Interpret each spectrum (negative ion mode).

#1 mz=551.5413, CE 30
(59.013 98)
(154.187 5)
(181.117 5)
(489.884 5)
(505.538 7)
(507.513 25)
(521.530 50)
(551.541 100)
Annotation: Peaks explained: 521.530 C35H69O2-, 507.513 C34H67O2-, 59.013 C2H3O2-. The ion is C36H71O3-. Likely class: Fatty Acyls. Eluted at 1114 s.

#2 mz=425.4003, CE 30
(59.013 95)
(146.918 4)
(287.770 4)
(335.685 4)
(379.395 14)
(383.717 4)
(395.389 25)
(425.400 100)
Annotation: Main product ions: 395.389 C26H51O2-, 379.395 C26H51O-, 59.013 C2H3O2-. The ion is C27H53O3-. Likely class: Fatty Acyls. Eluted at 1115 s.

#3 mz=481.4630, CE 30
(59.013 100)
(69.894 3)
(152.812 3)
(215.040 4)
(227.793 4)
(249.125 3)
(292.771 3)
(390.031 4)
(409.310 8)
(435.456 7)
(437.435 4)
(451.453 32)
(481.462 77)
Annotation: Assigned ions: 437.435 C29H57O2-, 435.456 C30H59O-, 59.013 C2H3O2-. The ion is C31H61O3-. Likely class: Fatty Acyls. Eluted at 1117 s.

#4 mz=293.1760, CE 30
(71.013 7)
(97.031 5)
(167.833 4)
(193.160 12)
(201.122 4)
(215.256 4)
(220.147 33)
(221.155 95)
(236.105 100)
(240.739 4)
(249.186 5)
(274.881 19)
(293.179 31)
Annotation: Likely formula C17H26O4 ([M-H]-, ion C17H25O4-). Eluted at 1118 s.
Ranked candidates for C17H26O4 [M-H]-: 0.27 CC(C)(C)C1=CC(O)(CCC(=O)O)C=C(C(C)(C)C)C1=O | 0.04 CCOC(=O)C1=CC(O)(C(C)(C)C)C(=O)C(C(C)(C)C)=C1 | 0.04 (3,5-ditert-butyl-4-hydroxyphenyl) 3-hydroxypropanoate, CC(C)(C)c1cc(OC(=O)CCO)cc(C(C)(C)C)c1O | 0.65 none of these

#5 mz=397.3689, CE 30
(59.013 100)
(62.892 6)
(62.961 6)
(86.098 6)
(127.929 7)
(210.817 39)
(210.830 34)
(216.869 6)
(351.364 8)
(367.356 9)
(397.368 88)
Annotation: The ion is C25H49O3-. Eluted at 1122 s.

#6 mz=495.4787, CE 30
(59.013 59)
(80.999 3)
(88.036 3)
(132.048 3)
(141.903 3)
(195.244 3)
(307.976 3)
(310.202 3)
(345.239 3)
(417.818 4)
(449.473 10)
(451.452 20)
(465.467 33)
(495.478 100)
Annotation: The ion is C32H63O3-. Eluted at 1125 s.

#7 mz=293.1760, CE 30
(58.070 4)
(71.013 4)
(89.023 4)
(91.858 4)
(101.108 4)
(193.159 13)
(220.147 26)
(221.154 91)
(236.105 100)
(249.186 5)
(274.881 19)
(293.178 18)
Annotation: Likely formula C17H26O4 ([M-H]-, ion C17H25O4-). Eluted at 1149 s.
Ranked candidates for C17H26O4 [M-H]-: 0.27 CC(C)(C)C1=CC(O)(CCC(=O)O)C=C(C(C)(C)C)C1=O | 0.04 CCOC(=O)C1=CC(O)(C(C)(C)C)C(=O)C(C(C)(C)C)=C1 | 0.04 (3,5-ditert-butyl-4-hydroxyphenyl) 3-hydroxypropanoate, CC(C)(C)c1cc(OC(=O)CCO)cc(C(C)(C)C)c1O | 0.65 none of these

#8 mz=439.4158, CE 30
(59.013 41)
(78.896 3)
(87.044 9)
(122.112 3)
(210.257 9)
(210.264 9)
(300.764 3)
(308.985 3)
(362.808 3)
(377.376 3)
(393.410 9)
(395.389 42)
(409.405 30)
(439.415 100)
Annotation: The ion is C28H55O3-. Eluted at 1155 s.

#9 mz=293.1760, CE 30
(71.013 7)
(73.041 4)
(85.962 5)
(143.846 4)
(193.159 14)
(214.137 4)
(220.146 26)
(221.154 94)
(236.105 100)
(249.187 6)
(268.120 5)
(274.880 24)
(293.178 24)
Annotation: Main product ions: 221.154 C14H21O2-, 193.159 C13H21O-. Likely formula C17H26O4 ([M-H]-, ion C17H25O4-). Eluted at 1159 s.
Ranked candidates for C17H26O4 [M-H]-: 0.27 CC(C)(C)C1=CC(O)(CCC(=O)O)C=C(C(C)(C)C)C1=O | 0.04 CCOC(=O)C1=CC(O)(C(C)(C)C)C(=O)C(C(C)(C)C)=C1 | 0.04 (3,5-ditert-butyl-4-hydroxyphenyl) 3-hydroxypropanoate, CC(C)(C)c1cc(OC(=O)CCO)cc(C(C)(C)C)c1O | 0.65 none of these

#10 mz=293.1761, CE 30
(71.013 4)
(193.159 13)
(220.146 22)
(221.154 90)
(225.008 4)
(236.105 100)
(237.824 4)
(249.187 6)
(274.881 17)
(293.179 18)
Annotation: Likely formula C17H26O4 ([M-H]-, ion C17H25O4-). Eluted at 1170 s.
Ranked candidates for C17H26O4 [M-H]-: 0.27 CC(C)(C)C1=CC(O)(CCC(=O)O)C=C(C(C)(C)C)C1=O | 0.04 CCOC(=O)C1=CC(O)(C(C)(C)C)C(=O)C(C(C)(C)C)=C1 | 0.04 (3,5-ditert-butyl-4-hydroxyphenyl) 3-hydroxypropanoate, CC(C)(C)c1cc(OC(=O)CCO)cc(C(C)(C)C)c1O | 0.65 none of these

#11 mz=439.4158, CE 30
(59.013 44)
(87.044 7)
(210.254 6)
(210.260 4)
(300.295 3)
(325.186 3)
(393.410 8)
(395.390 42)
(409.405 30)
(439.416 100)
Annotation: Assigned ions: 409.405 C27H53O2-, 395.390 C26H51O2-, 393.410 C27H53O-, 59.013 C2H3O2-. The ion is C28H55O3-. Eluted at 1175 s.

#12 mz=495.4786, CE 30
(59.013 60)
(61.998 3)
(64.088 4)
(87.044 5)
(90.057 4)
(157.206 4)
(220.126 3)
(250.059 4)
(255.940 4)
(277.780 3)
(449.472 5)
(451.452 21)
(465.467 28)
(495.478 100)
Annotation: The ion is C32H63O3-. Eluted at 1177 s.

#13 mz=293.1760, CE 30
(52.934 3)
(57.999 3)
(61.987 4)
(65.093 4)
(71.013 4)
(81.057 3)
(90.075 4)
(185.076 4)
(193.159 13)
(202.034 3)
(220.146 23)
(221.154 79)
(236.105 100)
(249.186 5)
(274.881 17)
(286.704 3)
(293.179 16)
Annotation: Likely formula C17H26O4 ([M-H]-, ion C17H25O4-). Eluted at 1180 s.
Ranked candidates for C17H26O4 [M-H]-: 0.27 CC(C)(C)C1=CC(O)(CCC(=O)O)C=C(C(C)(C)C)C1=O | 0.04 CCOC(=O)C1=CC(O)(C(C)(C)C)C(=O)C(C(C)(C)C)=C1 | 0.04 (3,5-ditert-butyl-4-hydroxyphenyl) 3-hydroxypropanoate, CC(C)(C)c1cc(OC(=O)CCO)cc(C(C)(C)C)c1O | 0.65 none of these

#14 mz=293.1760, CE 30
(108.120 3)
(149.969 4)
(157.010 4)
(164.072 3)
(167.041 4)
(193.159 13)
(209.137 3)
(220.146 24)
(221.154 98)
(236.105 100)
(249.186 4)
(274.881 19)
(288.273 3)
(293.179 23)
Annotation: Likely formula C17H26O4 ([M-H]-, ion C17H25O4-). Eluted at 1190 s.
Ranked candidates for C17H26O4 [M-H]-: 0.27 CC(C)(C)C1=CC(O)(CCC(=O)O)C=C(C(C)(C)C)C1=O | 0.04 CCOC(=O)C1=CC(O)(C(C)(C)C)C(=O)C(C(C)(C)C)=C1 | 0.04 (3,5-ditert-butyl-4-hydroxyphenyl) 3-hydroxypropanoate, CC(C)(C)c1cc(OC(=O)CCO)cc(C(C)(C)C)c1O | 0.65 none of these

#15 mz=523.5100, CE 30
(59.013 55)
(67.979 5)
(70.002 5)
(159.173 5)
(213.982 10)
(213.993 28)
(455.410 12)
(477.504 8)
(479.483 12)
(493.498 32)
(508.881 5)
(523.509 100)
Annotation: The ion is C34H67O3-. Eluted at 1194 s.

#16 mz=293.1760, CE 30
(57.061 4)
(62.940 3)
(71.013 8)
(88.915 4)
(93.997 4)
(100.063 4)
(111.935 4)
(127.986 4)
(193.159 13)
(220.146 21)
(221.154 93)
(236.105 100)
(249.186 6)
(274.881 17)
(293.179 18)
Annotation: Main product ions: 249.186 C16H25O2-, 221.154 C14H21O2-, 193.159 C13H21O-. Likely formula C17H26O4 ([M-H]-, ion C17H25O4-). Eluted at 1201 s.
Ranked candidates for C17H26O4 [M-H]-: 0.27 CC(C)(C)C1=CC(O)(CCC(=O)O)C=C(C(C)(C)C)C1=O | 0.04 CCOC(=O)C1=CC(O)(C(C)(C)C)C(=O)C(C(C)(C)C)=C1 | 0.04 (3,5-ditert-butyl-4-hydroxyphenyl) 3-hydroxypropanoate, CC(C)(C)c1cc(OC(=O)CCO)cc(C(C)(C)C)c1O | 0.65 none of these

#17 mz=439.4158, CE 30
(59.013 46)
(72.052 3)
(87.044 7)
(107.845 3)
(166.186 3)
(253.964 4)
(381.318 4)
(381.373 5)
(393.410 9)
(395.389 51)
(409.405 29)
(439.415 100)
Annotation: The ion is C28H55O3-. Eluted at 1206 s.

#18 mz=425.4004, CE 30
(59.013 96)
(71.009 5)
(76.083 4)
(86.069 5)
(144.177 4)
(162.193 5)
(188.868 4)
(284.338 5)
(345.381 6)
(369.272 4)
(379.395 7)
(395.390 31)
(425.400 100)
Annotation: The ion is C27H53O3-. Likely class: Fatty Acyls. Eluted at 1208 s.

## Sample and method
Acquired on: Thermo Q Exactive HF-X Orbitrap
Method: reversed phase C30, polarity switching
Run type: pooled QC
Run details: sample source: Plasma VLDL Fraction; material: Blood (plasma); chromatography: Reversed phase; Thermo Accucore C30 (150 x 2.1 mm, 2.6 µm); sec fraction: QC Pool
Project: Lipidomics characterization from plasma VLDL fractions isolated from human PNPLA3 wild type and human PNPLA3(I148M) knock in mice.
